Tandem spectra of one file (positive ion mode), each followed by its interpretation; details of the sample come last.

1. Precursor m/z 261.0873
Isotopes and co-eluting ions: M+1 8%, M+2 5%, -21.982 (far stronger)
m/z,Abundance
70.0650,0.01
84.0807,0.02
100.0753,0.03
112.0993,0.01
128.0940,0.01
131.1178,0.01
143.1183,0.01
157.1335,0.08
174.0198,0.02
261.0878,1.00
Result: Best structure, with high confidence: 4-(2-Hydroxyethyl)-1-piperazineethanesulfonic acid, O=S(=O)(O)CCN1CCN(CCO)CC1 (C8H18N2O4S, [M+Na]+). Confidence 0.98. tR 9.6 min. Energy setting: 50.
Ranked candidates for C8H18N2O4S [M+Na]+: 4-(2-Hydroxyethyl)-1-piperazineethanesulfonic acid, O=S(=O)(O)CCN1CCN(CCO)CC1, p=0.98; none of these, p=0.02
Fragment ions: m/z 70.0650 C4H8N+; m/z 84.0807 C5H10N+; m/z 100.0753 C5H10NO+; m/z 131.1178 C6H15N2O+ (*N1CCN(CCO)CC1); m/z 143.1183 C7H15N2O+ (*CN1CCN(CCO)CC1); m/z 157.1335 C8H17N2O+ (*CCN1CCN(CCO)CC1); m/z 174.0198 C4H9NNaO3S+; m/z 261.0878 C8H18N2NaO4S+ (precursor)

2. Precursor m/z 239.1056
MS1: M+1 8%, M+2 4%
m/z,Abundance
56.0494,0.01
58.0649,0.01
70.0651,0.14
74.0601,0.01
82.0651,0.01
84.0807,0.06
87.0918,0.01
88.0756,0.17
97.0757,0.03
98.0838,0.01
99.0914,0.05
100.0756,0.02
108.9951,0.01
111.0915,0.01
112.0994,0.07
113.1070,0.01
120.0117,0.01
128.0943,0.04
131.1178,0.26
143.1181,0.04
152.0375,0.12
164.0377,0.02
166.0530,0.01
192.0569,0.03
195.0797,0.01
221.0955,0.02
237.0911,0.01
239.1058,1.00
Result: Level 2: 4-(2-Hydroxyethyl)-1-piperazineethanesulfonic acid | C8H18N2O4S | [M+H]+ | O=S(=O)([O-])CCN1CC[NH+](CCO)CC1. tR 9.7 min. Energy setting: 50.
Fragment ions: m/z 58.0649 C3H8N+; m/z 70.0651 C4H8N+; m/z 84.0807 C5H10N+; m/z 88.0756 C4H10NO+; m/z 97.0757 C5H9N2+; m/z 99.0914 C5H11N2+; m/z 100.0756 C5H10NO+; m/z 131.1178 C6H15N2O+; m/z 143.1181 C7H15N2O+; m/z 152.0375 C4H10NO3S+; m/z 164.0377 C5H10NO3S+; m/z 195.0797 C6H15N2O3S+; m/z 221.0955 C8H17N2O3S+; m/z 239.1058 C8H19N2O4S+ (precursor)

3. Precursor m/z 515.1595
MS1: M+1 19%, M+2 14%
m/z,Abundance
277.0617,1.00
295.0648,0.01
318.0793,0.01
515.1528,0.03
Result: The ion is C16H36KN4O8S2+. Another ion of the same compound would help confirm this. Confidence 0.98. tR 9.7 min. Energy setting: 50.

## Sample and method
Source: Homo sapiens (uninfected)
Acquired on: Thermo Orbitrap Exploris 240
Run details: health: uninfected; material: red blood cells; treatment: vehicle (DMSO); time: 8 h; chromatography: HILIC; Atlantis Premier BEH Z-HILIC (100 x 2.1mm, 1.7um)
Title: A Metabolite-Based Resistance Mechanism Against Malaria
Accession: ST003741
